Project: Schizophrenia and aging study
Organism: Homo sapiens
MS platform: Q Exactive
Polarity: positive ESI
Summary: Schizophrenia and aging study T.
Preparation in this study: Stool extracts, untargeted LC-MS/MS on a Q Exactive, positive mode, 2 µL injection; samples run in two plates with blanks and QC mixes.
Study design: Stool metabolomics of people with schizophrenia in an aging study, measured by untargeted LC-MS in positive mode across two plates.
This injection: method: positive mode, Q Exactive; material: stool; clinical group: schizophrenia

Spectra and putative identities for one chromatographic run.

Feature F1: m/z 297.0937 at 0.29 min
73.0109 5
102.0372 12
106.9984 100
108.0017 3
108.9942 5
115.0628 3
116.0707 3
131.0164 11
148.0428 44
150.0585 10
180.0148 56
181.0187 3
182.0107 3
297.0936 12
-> Putatively Penicillamine disulfide (C10H20N2O4S2, [M+H]+): CC(C)(SSC(C)(C)C(N)C(=O)O)C(N)C(=O)O.
Peak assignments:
m/z 102.0372 C4H8NS+ loss of C6H13NO4S
m/z 106.9984 C3H7S2+ loss of C7H14N2O4
m/z 116.0707 C5H10NO2+ (*C(C)(C)C(N)C(=O)O)
m/z 131.0164 C5H7O2S+ loss of C5H14N2O2S
m/z 148.0428 C5H10NO2S+ (*SC(C)(C)C(N)C(=O)O)
m/z 150.0585 C5H12NO2S+ (*SC(C)(C)C(N)C(=O)O)
m/z 180.0148 C5H10NO2S2+ (*SSC(C)(C)C(N)C(=O)O)
m/z 297.0936 C10H21N2O4S2+ (precursor)

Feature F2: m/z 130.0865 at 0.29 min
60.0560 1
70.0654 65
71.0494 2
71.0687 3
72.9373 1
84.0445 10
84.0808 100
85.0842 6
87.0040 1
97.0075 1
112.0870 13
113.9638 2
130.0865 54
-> Composition C6H12NO2+; not identified further. Class: Carboxylic acids and derivatives. Possibly formed in the source. Estimated probability 1.00.
Peak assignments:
m/z 70.0654 C4H8N+ loss of C2H4O2
m/z 84.0445 C4H6NO+ loss of C2H6O
m/z 84.0808 C5H10N+ loss of CH2O2
m/z 130.0865 C6H12NO2+ (precursor)

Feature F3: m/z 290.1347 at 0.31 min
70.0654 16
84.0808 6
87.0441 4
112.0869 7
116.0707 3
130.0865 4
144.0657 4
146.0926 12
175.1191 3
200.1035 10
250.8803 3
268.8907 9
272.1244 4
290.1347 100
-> Tentative composition C11H20N3O6+. Estimated probability 0.77.
Peak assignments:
m/z 70.0654 C4H8N+
m/z 84.0808 C5H10N+
m/z 87.0441 C4H7O2+
m/z 112.0869 C5H10N3+ loss of C6H10O6
m/z 116.0707 C5H10NO2+ loss of C6H10N2O4
m/z 130.0865 C6H12NO2+ loss of C5H8N2O4
m/z 144.0657 C6H10NO3+ loss of C5H10N2O3
m/z 146.0926 C5H12N3O2+ loss of C6H8O4
m/z 200.1035 C8H14N3O3+ loss of C3H6O3
m/z 272.1244 C11H18N3O5+ loss of H2O
m/z 290.1347 C11H20N3O6+ (precursor)

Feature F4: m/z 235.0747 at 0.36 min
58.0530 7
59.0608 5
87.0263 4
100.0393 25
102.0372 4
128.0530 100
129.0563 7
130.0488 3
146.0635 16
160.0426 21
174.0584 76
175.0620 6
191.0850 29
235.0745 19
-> Ion C8H15N2O4S+, likely [M+H]+ of C8H14N2O4S; structure open. Class: Carboxylic acids and derivatives. Estimated probability 0.86.
Peak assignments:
m/z 59.0608 C2H7N2+ loss of C6H8O4S
m/z 87.0263 C4H7S+ loss of C4H8N2O4
m/z 100.0393 C4H6NO2+ loss of C4H9NO2S
m/z 128.0530 C6H10NS+ loss of C2H5NO4
m/z 146.0635 C6H12NOS+ loss of C2H3NO3
m/z 160.0426 C6H10NO2S+ loss of C2H5NO2
m/z 174.0584 C7H12NO2S+ loss of CH3NO2
m/z 191.0850 C7H15N2O2S+ loss of CO2
m/z 235.0745 C8H15N2O4S+ (precursor)
Structure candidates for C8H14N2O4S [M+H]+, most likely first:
0.16 CC1(C)SC(C(N)C(=O)O)NC1C(=O)O
0.84 none of these

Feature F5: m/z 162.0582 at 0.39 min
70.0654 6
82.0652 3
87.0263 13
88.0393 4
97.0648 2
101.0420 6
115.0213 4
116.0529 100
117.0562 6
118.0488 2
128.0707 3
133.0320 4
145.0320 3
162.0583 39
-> Ion C6H12NO2S+, likely [M+H]+ of C6H11NO2S; structure open. Class: Carboxylic acids and derivatives. Estimated probability 0.91.
Peak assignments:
m/z 70.0654 C4H8N+ loss of C2H4O2S
m/z 87.0263 C4H7S+ loss of C2H5NO2
m/z 101.0420 C5H9S+ loss of CH3NO2
m/z 115.0213 C5H7OS+ loss of CH5NO
m/z 116.0529 C5H10NS+ loss of CH2O2
m/z 162.0583 C6H12NO2S+ (precursor)
Structure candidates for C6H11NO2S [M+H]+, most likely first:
0.41 5,5-Dimethyl-1,3-thiazolane-4-carboxylic acid, CC1(C)SCNC1C(=O)O
0.04 4,4-dimethyl-1,3-thiazolidine-5-carboxylic acid, CC1(C)NCSC1C(=O)O
0.55 none of these

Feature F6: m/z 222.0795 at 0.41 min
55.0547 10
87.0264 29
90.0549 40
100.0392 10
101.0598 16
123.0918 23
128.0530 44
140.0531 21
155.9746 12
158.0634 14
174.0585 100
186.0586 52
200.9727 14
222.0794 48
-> Ion C8H16NO4S+, likely [M+H]+ of C8H15NO4S; structure open. Estimated probability 0.92.
Peak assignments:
m/z 55.0547 C4H7+ loss of C4H9NO4S
m/z 87.0264 C4H7S+ loss of C4H9NO4
m/z 90.0549 C3H8NO2+ loss of C5H8O2S
m/z 100.0392 C4H6NO2+ loss of C4H10O2S
m/z 101.0598 C5H9O2+ loss of C3H7NO2S
m/z 128.0530 C6H10NS+ loss of C2H6O4
m/z 140.0531 C7H10NS+ loss of CH6O4
m/z 158.0634 C7H12NOS+ loss of CH2O2 + H2O
m/z 174.0585 C7H12NO2S+ loss of CH4O2
m/z 186.0586 C8H12NO2S+ loss of 2 H2O
m/z 222.0794 C8H16NO4S+ (precursor)
Structure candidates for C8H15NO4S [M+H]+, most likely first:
0.15 CC1(C)SC(C(O)CO)NC1C(=O)O (in silico)
0.04 CC1(C)SC(CO)(CO)NC1C(=O)O
0.81 none of these

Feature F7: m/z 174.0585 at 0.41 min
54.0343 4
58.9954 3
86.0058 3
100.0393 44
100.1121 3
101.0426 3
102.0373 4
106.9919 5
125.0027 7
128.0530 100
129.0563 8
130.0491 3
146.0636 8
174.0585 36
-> Composition C7H12NO2S+; not identified further. Possibly formed in the source. Estimated probability 0.94.
Peak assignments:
m/z 54.0343 C3H4N+ loss of C4H8O2S
m/z 100.0393 C4H6NO2+ loss of C3H6S
m/z 102.0373 C4H8NS+ loss of C3H4O2
m/z 128.0530 C6H10NS+ loss of CH2O2
m/z 146.0636 C6H12NOS+ loss of CO
m/z 174.0585 C7H12NO2S+ (precursor)

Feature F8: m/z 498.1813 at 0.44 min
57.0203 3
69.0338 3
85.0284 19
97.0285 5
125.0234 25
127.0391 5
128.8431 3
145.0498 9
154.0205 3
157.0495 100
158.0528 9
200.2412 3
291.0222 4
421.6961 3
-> Ion C19H32NO14+, likely [M+NH4]+ of C19H28O14; structure open. Estimated probability 0.98.
Peak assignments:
m/z 85.0284 C4H5O2+
m/z 97.0285 C5H5O2+
m/z 125.0234 C6H5O3+
m/z 127.0391 C6H7O3+
m/z 145.0498 C6H9O4+
m/z 157.0495 C7H9O4+
Structure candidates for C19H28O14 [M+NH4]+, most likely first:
0.09 COc1cc(OC2OC(COC3OC(CO)C(O)C(O)C3O)C(O)C(O)C2O)cc(O)c1O (in silico)
0.04 COc1c(O)cc(OC2OC(COC3OC(CO)C(O)C(O)C3O)C(O)C(O)C2O)cc1O (in silico)
0.87 none of these

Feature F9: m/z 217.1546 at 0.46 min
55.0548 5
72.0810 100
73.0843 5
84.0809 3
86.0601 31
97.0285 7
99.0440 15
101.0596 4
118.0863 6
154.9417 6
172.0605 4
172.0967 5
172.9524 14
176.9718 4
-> Ion C10H21N2O3+, likely [M+H]+ of C10H20N2O3; structure open. Estimated probability 0.96.
Peak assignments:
m/z 55.0548 C4H7+ loss of C6H14N2O3
m/z 72.0810 C4H10N+ loss of C6H11NO3
m/z 86.0601 C4H8NO+ loss of C6H13NO2
m/z 97.0285 C5H5O2+ loss of C5H16N2O
m/z 99.0440 C5H7O2+ loss of C5H14N2O
m/z 118.0863 C5H12NO2+ loss of C5H9NO
m/z 172.0967 C8H14NO3+ loss of C2H7N
Structure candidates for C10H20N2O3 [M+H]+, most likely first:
0.19 Valylvaline, CC(C)C(N)C(=O)NC(C(=O)O)C(C)C
0.81 none of these

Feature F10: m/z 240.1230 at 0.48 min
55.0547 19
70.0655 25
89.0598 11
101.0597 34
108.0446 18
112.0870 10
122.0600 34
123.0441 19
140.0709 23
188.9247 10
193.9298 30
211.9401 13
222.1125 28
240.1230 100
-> Composition C12H18NO4+; not identified further. Estimated probability 0.94.
Peak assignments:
m/z 55.0547 C4H7+ loss of C8H11NO4
m/z 70.0655 C4H8N+ loss of C8H10O4
m/z 89.0598 C4H9O2+ loss of C8H9NO2
m/z 101.0597 C5H9O2+ loss of C7H9NO2
m/z 108.0446 C6H6NO+ loss of C6H12O3
m/z 122.0600 C7H8NO+ loss of C5H10O3
m/z 123.0441 C7H7O2+ loss of C5H11NO2
m/z 140.0709 C7H10NO2+ loss of C5H8O2
m/z 222.1125 C12H16NO3+ loss of H2O
m/z 240.1230 C12H18NO4+ (precursor)

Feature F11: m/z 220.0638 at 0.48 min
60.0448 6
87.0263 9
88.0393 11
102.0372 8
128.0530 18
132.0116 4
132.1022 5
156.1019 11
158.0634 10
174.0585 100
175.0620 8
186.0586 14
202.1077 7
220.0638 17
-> Ion C8H14NO4S+, likely [M+H]+ of C8H13NO4S; structure open. Class: Carboxylic acids and derivatives. Estimated probability 0.95.
Peak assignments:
m/z 60.0448 C2H6NO+ loss of C6H8O3S
m/z 87.0263 C4H7S+ loss of C4H7NO4
m/z 88.0393 C3H6NO2+ loss of C5H8O2S
m/z 102.0372 C4H8NS+ loss of C4H6O4
m/z 128.0530 C6H10NS+ loss of C2H4O4
m/z 132.0116 C4H6NO2S+ loss of C4H8O2
m/z 132.1022 C6H14NO2+ loss of C2O2S
m/z 156.1019 C8H14NO2+ loss of O2S
m/z 158.0634 C7H12NOS+ loss of CH2O3
m/z 174.0585 C7H12NO2S+ loss of CH2O2
m/z 220.0638 C8H14NO4S+ (precursor)
Structure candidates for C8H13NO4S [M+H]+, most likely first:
0.18 2,5,5-trimethyl-1,3-thiazolidine-2,4-dicarboxylic acid, CC1(C(=O)O)NC(C(=O)O)C(C)(C)S1
0.07 CC1(C)SCC(C(=O)O)NC1C(=O)O (in silico)
0.04 CC1(C)SC(CC(=O)O)NC1C(=O)O
0.71 none of these

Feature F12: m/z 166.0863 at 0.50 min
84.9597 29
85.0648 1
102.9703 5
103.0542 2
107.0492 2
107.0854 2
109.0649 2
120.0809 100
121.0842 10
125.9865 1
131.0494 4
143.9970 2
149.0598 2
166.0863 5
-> [M+H]+ of C9H11NO2. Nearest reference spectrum Phenylalanine, NC(Cc1ccccc1)C(=O)O; the fit is partial, so an isomer is as likely.
Peak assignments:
m/z 103.0542 C8H7+ loss of CH5NO2
m/z 107.0492 C7H7O+ loss of C2H5NO
m/z 120.0809 C8H10N+ loss of CH2O2
m/z 131.0494 C9H7O+ loss of H2O + NH3
m/z 149.0598 C9H9O2+ loss of NH3
m/z 166.0863 C9H12NO2+ (precursor)

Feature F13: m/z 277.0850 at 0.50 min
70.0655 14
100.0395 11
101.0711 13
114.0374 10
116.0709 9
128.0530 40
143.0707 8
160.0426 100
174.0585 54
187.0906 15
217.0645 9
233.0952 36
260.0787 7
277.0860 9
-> Ion C10H17N2O5S+, likely [M+H]+ of C10H16N2O5S; structure open. Class: Carboxylic acids and derivatives. Estimated probability 0.95.
Peak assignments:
m/z 70.0655 C4H8N+
m/z 100.0395 C4H6NO2+ loss of C6H11NO3S
m/z 101.0711 C4H9N2O+ loss of C6H8O4S
m/z 114.0374 C5H8NS+ loss of C5H9NO5
m/z 116.0709 C5H10NO2+ loss of C5H7NO3S
m/z 128.0530 C6H10NS+ loss of C4H7NO5
m/z 143.0707 C7H11O3+ loss of C3H6N2O2S
m/z 160.0426 C6H10NO2S+ loss of C4H7NO3
m/z 174.0585 C7H12NO2S+ loss of C3H5NO3
m/z 187.0906 C8H15N2OS+ loss of C2H2O4
m/z 217.0645 C8H13N2O3S+ loss of C2H4O2
m/z 233.0952 C9H17N2O3S+ loss of CO2
m/z 277.0860 C10H17N2O5S+ (precursor)

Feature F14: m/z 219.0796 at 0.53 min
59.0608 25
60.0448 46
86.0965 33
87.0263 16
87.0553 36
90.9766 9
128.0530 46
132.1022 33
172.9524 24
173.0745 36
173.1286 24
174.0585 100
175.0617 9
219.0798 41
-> Tentative composition C8H15N2O3S+. Class: Carboxylic acids and derivatives. Estimated probability 0.59.
Peak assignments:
m/z 59.0608 C2H7N2+ loss of C6H8O3S
m/z 60.0448 C2H6NO+ loss of C6H9NO2S
m/z 86.0965 C5H12N+ loss of C3H3NO3S
m/z 87.0263 C4H7S+ loss of C4H8N2O3
m/z 87.0553 C3H7N2O+ loss of C5H8O2S
m/z 128.0530 C6H10NS+ loss of C2H5NO3
m/z 132.1022 C6H14NO2+ loss of C2HNOS
m/z 173.0745 C7H13N2OS+ loss of CH2O2
m/z 174.0585 C7H12NO2S+ loss of CH3NO
m/z 219.0798 C8H15N2O3S+ (precursor)

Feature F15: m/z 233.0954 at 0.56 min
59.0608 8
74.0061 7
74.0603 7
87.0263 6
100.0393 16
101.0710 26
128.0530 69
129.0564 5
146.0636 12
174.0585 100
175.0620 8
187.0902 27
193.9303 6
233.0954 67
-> Composition C9H17N2O3S+; not identified further. Estimated probability 1.00.
Peak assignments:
m/z 59.0608 C2H7N2+ loss of C7H10O3S
m/z 74.0061 C2H4NS+ loss of C7H13NO3
m/z 74.0603 C3H8NO+ loss of C6H9NO2S
m/z 87.0263 C4H7S+ loss of C5H10N2O3
m/z 100.0393 C4H6NO2+ loss of C5H11NOS
m/z 101.0710 C4H9N2O+ loss of C5H8O2S
m/z 128.0530 C6H10NS+ loss of C3H7NO3
m/z 146.0636 C6H12NOS+ loss of C3H5NO2
m/z 174.0585 C7H12NO2S+ loss of C2H5NO
m/z 187.0902 C8H15N2OS+ loss of CH2O2
m/z 233.0954 C9H17N2O3S+ (precursor)

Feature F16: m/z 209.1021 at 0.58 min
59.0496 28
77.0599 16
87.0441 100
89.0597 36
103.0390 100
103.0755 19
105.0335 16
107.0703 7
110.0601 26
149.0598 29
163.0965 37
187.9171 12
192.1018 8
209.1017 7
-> Composition C8H17O6+; not identified further. Estimated probability 0.97.
Peak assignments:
m/z 59.0496 C3H7O+ loss of C5H10O5
m/z 77.0599 C3H9O2+ loss of C5H8O4
m/z 87.0441 C4H7O2+ loss of C4H10O4
m/z 89.0597 C4H9O2+ loss of C4H8O4
m/z 103.0390 C4H7O3+ loss of C4H10O3
m/z 103.0755 C5H11O2+ loss of C3H6O4
m/z 105.0335 C7H5O+ loss of CH12O5
m/z 107.0703 C4H11O3+ loss of C4H6O3
m/z 163.0965 C7H15O4+ loss of CH2O2
m/z 209.1017 C8H17O6+ (precursor)

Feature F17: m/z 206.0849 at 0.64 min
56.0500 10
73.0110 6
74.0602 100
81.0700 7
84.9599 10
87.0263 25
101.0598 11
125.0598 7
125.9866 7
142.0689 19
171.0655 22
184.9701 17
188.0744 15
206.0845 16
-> Ion C8H16NO3S+, likely [M+H]+ of C8H15NO3S; structure open. Estimated probability 0.91.
Peak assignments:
m/z 56.0500 C3H6N+ loss of C5H10O3S
m/z 73.0110 C3H5S+ loss of C5H11NO3
m/z 74.0602 C3H8NO+ loss of C5H8O2S
m/z 81.0700 C6H9+ loss of C2H7NO3S
m/z 87.0263 C4H7S+ loss of C4H9NO3
m/z 101.0598 C5H9O2+ loss of C3H7NOS
m/z 125.0598 C7H9O2+ loss of CH7NOS
m/z 142.0689 C7H12NS+ loss of CH2O2 + H2O
m/z 188.0744 C8H14NO2S+ loss of H2O
m/z 206.0845 C8H16NO3S+ (precursor)
Structure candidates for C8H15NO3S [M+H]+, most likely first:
0.12 CC(O)C1NC(C(=O)O)C(C)(C)S1 (in silico)
0.04 CC1(CO)NC(C(=O)O)C(C)(C)S1 (in silico)
0.84 none of these

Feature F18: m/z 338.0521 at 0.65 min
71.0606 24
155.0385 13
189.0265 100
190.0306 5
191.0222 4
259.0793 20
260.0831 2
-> Best structure, with high confidence: famotidine, NC(N)=Nc1nc(CSCCC(N)=NS(N)(=O)=O)cs1 (C8H15N7O2S3, [M+H]+). Estimated probability 0.95.
Peak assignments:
m/z 71.0606 C3H7N2+
m/z 155.0385 C5H7N4S+ (*Cc1csc(N=C(N)N)n1)
m/z 189.0265 C5H9N4S2+ (*SCc1csc(N=C(N)N)n1)
m/z 259.0793 C8H15N6S2+ (*N=C(N)CCSCc1csc(N=C(N)N)n1)
Structure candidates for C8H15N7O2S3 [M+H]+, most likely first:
0.95 famotidine, NC(N)=Nc1nc(CSCCC(N)=NS(N)(=O)=O)cs1
0.05 none of these

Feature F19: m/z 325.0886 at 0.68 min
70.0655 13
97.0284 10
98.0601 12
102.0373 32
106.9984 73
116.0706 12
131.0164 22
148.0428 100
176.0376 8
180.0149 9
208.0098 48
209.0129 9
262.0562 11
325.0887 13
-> Ion C11H21N2O5S2+, likely [M+H]+ of C11H20N2O5S2; structure open. Estimated probability 0.97.
Peak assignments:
m/z 70.0655 C4H8N+
m/z 97.0284 C5H5O2+
m/z 98.0601 C5H8NO+
m/z 102.0373 C4H8NS+
m/z 116.0706 C5H10NO2+
m/z 131.0164 C5H7O2S+ loss of C6H14N2O3S
m/z 148.0428 C5H10NO2S+ loss of C6H11NO3S
m/z 176.0376 C6H10NO3S+ loss of C5H11NO2S
m/z 180.0149 C5H10NO2S2+ loss of C6H11NO3
m/z 208.0098 C6H10NO3S2+ loss of C5H11NO2
m/z 262.0562 C10H16NO3S2+ loss of CH5NO2
m/z 325.0887 C11H21N2O5S2+ (precursor)
Structure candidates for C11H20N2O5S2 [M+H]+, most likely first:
0.20 CC(C)(SSC(C)(C)C(NC=O)C(=O)O)C(N)C(=O)O (in silico)
0.80 none of these

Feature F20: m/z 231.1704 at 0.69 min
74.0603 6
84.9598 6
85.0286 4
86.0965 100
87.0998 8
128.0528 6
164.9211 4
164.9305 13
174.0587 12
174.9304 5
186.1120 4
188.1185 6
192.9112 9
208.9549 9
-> Ion C11H23N2O3+, likely [M+H]+ of C11H22N2O3; structure open. Estimated probability 0.91.
Peak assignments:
m/z 74.0603 C3H8NO+ loss of C8H15NO2
m/z 86.0965 C5H12N+ loss of C6H11NO3
m/z 186.1120 C9H16NO3+ loss of C2H7N

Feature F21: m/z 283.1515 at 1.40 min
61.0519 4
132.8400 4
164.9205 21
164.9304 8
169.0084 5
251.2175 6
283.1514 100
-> No confident match or formula.

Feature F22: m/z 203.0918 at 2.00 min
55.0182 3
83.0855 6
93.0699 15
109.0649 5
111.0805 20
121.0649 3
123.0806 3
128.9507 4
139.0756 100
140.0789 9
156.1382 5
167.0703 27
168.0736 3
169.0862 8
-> Ion C9H15O5+, likely [M+H]+ of C9H14O5; structure open. Estimated probability 0.89.
Peak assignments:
m/z 83.0855 C6H11+ loss of C3H4O5
m/z 93.0699 C7H9+ loss of C2H6O5
m/z 109.0649 C7H9O+ loss of C2H6O4
m/z 111.0805 C7H11O+ loss of C2H4O4
m/z 139.0756 C8H11O2+ loss of CH2O2 + H2O
m/z 167.0703 C9H11O3+ loss of 2 H2O

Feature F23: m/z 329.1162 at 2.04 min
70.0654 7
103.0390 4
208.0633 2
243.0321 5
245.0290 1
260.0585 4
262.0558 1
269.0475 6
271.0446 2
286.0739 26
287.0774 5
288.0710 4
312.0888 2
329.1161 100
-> Ion C17H18ClN4O+, likely [M+H]+ of C17H17ClN4O; structure open. Estimated probability 0.96.
Peak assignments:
m/z 70.0654 C4H8N+
m/z 208.0633 C10H11ClN3+ loss of C7H7NO
m/z 243.0321 C13H8ClN2O+ loss of C4H10N2
m/z 260.0585 C13H11ClN3O+ loss of C4H7N
m/z 269.0475 C15H10ClN2O+ loss of C2H8N2
m/z 286.0739 C15H13ClN3O+ loss of C2H5N
m/z 329.1161 C17H18ClN4O+ (precursor)

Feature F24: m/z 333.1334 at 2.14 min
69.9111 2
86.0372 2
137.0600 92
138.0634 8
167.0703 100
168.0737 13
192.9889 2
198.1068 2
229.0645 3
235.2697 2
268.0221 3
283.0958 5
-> Composition C18H21O6+; not identified further. Estimated probability 1.00.
Peak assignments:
m/z 137.0600 C8H9O2+ loss of C10H12O4
m/z 167.0703 C9H11O3+ loss of C9H10O3
m/z 283.0958 C17H15O4+ loss of CH6O2

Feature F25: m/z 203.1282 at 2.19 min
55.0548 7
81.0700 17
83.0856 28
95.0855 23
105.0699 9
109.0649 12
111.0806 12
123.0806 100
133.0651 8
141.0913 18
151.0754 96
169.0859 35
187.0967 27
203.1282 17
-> Composition C10H19O4+; not identified further. Estimated probability 0.98.
Peak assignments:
m/z 55.0548 C4H7+ loss of C6H12O4
m/z 81.0700 C6H9+ loss of C4H10O4
m/z 83.0856 C6H11+ loss of C4H8O4
m/z 95.0855 C7H11+ loss of C3H8O4
m/z 105.0699 C8H9+ loss of C2H10O4
m/z 109.0649 C7H9O+ loss of C3H10O3
m/z 111.0806 C7H11O+ loss of C3H8O3
m/z 123.0806 C8H11O+ loss of C2H8O3
m/z 133.0651 C9H9O+ loss of CH10O3
m/z 141.0913 C8H13O2+ loss of C2H6O2
m/z 151.0754 C9H11O2+ loss of CH8O2
m/z 169.0859 C9H13O3+ loss of CH6O
m/z 187.0967 C9H15O4+ loss of CH4
m/z 203.1282 C10H19O4+ (precursor)

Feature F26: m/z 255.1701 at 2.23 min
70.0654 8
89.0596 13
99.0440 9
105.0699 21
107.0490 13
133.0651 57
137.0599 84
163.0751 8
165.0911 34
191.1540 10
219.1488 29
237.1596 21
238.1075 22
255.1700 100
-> Tentative composition C13H23N2O3+. Estimated probability 0.59.
Peak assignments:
m/z 70.0654 C4H8N+ loss of C9H15NO3
m/z 99.0440 C5H7O2+ loss of C8H16N2O
m/z 105.0699 C8H9+ loss of C5H14N2O3
m/z 107.0490 C7H7O+ loss of C6H16N2O2
m/z 133.0651 C9H9O+ loss of C4H14N2O2
m/z 137.0599 C8H9O2+ loss of C5H14N2O
m/z 163.0751 C10H11O2+ loss of C3H12N2O
m/z 165.0911 C10H13O2+ loss of C3H10N2O
m/z 191.1540 C12H19N2+ loss of CH2O2 + H2O
m/z 219.1488 C13H19N2O+ loss of 2 H2O
m/z 237.1596 C13H21N2O2+ loss of H2O
m/z 255.1700 C13H23N2O3+ (precursor)

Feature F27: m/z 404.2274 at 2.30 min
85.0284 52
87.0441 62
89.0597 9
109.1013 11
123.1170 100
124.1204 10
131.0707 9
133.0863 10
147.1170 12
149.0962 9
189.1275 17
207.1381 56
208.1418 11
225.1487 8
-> Ion C19H34NO8+, likely [M+NH4]+ of C19H30O8; structure open. Class: Prenol lipids. Estimated probability 0.96.
Peak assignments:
m/z 85.0284 C4H5O2+
m/z 87.0441 C4H7O2+
m/z 89.0597 C4H9O2+
m/z 109.1013 C8H13+
m/z 123.1170 C9H15+
m/z 131.0707 C6H11O3+
m/z 133.0863 C6H13O3+
m/z 147.1170 C11H15+
m/z 149.0962 C10H13O+
m/z 189.1275 C13H17O+
m/z 207.1381 C13H19O2+ loss of C6H15NO6
m/z 225.1487 C13H21O3+ loss of C6H13NO5
Structure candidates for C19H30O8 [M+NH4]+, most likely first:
0.23 CC(=O)C=C(O)C1=C(C)CC(OC2OC(CO)C(O)C(O)C2O)CC1(C)C
0.08 CC(=O)C=CC12OC1(C)CC(OC1OC(CO)C(O)C(O)C1O)CC2(C)C
0.06 Sonchuionoside C, CC(=O)C=CC1=C(C)C(O)C(OC2OC(CO)C(O)C(O)C2O)CC1(C)C
0.04 Citroside A, CC(=O)C=C=C1C(C)(C)CC(O)CC1(C)OC1OC(CO)C(O)C(O)C1O
0.59 none of these

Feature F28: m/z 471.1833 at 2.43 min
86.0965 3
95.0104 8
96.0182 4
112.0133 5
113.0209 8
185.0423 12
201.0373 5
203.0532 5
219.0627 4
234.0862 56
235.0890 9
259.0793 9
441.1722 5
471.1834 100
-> Ion C20H32NaO11+, likely [M+Na]+ of C20H32O11; structure open. Class: Benzene and substituted derivatives. Estimated probability 0.98.
Peak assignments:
m/z 95.0104 C3H4NaO2+
m/z 113.0209 C3H6NaO3+
m/z 185.0423 C6H10NaO5+
m/z 201.0373 C6H10NaO6+
m/z 203.0532 C6H12NaO6+
m/z 219.0627 C10H12NaO4+
m/z 234.0862 C11H15NaO4+•
m/z 259.0793 C9H16NaO7+
m/z 441.1722 C19H30NaO10+ loss of CH2O
m/z 471.1834 C20H32NaO11+ (precursor)
Structure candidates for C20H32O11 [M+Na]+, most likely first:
0.19 COc1cc(CCCO)cc(OC)c1OC(CO)COC1OC(CO)C(O)C(O)C1O (in silico)
0.13 COc1cc(OC(CO)COC2OC(CO)C(O)C(O)C2O)c(OC)cc1CCCO
0.68 none of these

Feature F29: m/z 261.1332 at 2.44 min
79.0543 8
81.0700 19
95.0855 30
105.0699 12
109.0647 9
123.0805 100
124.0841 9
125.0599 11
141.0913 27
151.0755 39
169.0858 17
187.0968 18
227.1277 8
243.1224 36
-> Ion C12H21O6+, likely [M+H]+ of C12H20O6; structure open. Estimated probability 0.79.
Peak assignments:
m/z 79.0543 C6H7+ loss of C6H14O6
m/z 81.0700 C6H9+ loss of C6H12O6
m/z 95.0855 C7H11+ loss of C5H10O6
m/z 105.0699 C8H9+ loss of C4H12O6
m/z 109.0647 C7H9O+ loss of C5H12O5
m/z 123.0805 C8H11O+ loss of C4H10O5
m/z 125.0599 C7H9O2+ loss of C5H12O4
m/z 141.0913 C8H13O2+ loss of C4H8O4
m/z 151.0755 C9H11O2+ loss of C3H10O4
m/z 169.0858 C9H13O3+ loss of C3H8O3
m/z 187.0968 C9H15O4+ loss of C3H6O2
m/z 243.1224 C12H19O5+ loss of H2O

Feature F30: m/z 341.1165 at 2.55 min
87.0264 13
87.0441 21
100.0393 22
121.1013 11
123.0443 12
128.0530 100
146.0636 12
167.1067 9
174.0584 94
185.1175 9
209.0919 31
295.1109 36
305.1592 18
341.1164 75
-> Ion C15H21N2O5S+, likely [M+H]+ of C15H20N2O5S; structure open. Estimated probability 0.98.
Peak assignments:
m/z 87.0264 C4H7S+
m/z 87.0441 C4H7O2+
m/z 100.0393 C4H6NO2+
m/z 121.1013 C9H13+
m/z 123.0443 C7H7O2+
m/z 128.0530 C6H10NS+
m/z 146.0636 C6H12NOS+ loss of C9H9NO4
m/z 167.1067 C10H15O2+ loss of C5H6N2O3S
m/z 174.0584 C7H12NO2S+ loss of C8H9NO3
m/z 185.1175 C10H17O3+ loss of C5H4N2O2S
m/z 209.0919 C10H13N2O3+ loss of C5H8O2S
m/z 295.1109 C14H19N2O3S+ loss of CH2O2
m/z 341.1164 C15H21N2O5S+ (precursor)
Structure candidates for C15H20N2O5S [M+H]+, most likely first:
0.09 CC1(C)SC(CNC(=O)COc2ccccc2O)NC1C(=O)O (in silico)
0.08 CC1(C)SC(CNC(=O)COc2cccc(O)c2)NC1C(=O)O (in silico)
0.83 none of these

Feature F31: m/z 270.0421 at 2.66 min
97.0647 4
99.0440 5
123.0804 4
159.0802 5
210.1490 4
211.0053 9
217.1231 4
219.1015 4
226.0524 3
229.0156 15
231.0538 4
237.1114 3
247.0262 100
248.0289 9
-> Unassigned.

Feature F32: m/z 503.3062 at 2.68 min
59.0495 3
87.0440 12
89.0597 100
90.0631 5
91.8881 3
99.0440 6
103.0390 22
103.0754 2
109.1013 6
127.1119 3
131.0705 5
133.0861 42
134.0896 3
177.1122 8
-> Level 3: C22H46O12 | [M+H]+ | undecaethylene glycol or isomer | OCCOCCOCCOCCOCCOCCOCCOCCOCCOCCOCCO.
Peak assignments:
m/z 87.0440 C4H7O2+
m/z 89.0597 C4H9O2+
m/z 131.0705 C6H11O3+
m/z 133.0861 C6H13O3+
m/z 177.1122 C8H17O4+

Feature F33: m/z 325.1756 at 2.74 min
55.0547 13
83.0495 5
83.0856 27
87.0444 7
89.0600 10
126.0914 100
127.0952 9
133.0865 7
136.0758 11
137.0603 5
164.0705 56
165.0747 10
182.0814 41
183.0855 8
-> Tentative composition C16H25N2O5+. Estimated probability 0.58.
Peak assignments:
m/z 55.0547 C4H7+
m/z 83.0495 C5H7O+
m/z 83.0856 C6H11+
m/z 87.0444 C4H7O2+
m/z 89.0600 C4H9O2+
m/z 126.0914 C7H12NO+ loss of C9H13NO4
m/z 133.0865 C6H13O3+ loss of C10H12N2O2
m/z 136.0758 C8H10NO+ loss of C8H15NO4
m/z 137.0603 C8H9O2+ loss of C8H16N2O3
m/z 164.0705 C9H10NO2+ loss of C7H15NO3
m/z 182.0814 C9H12NO3+ loss of C7H13NO2
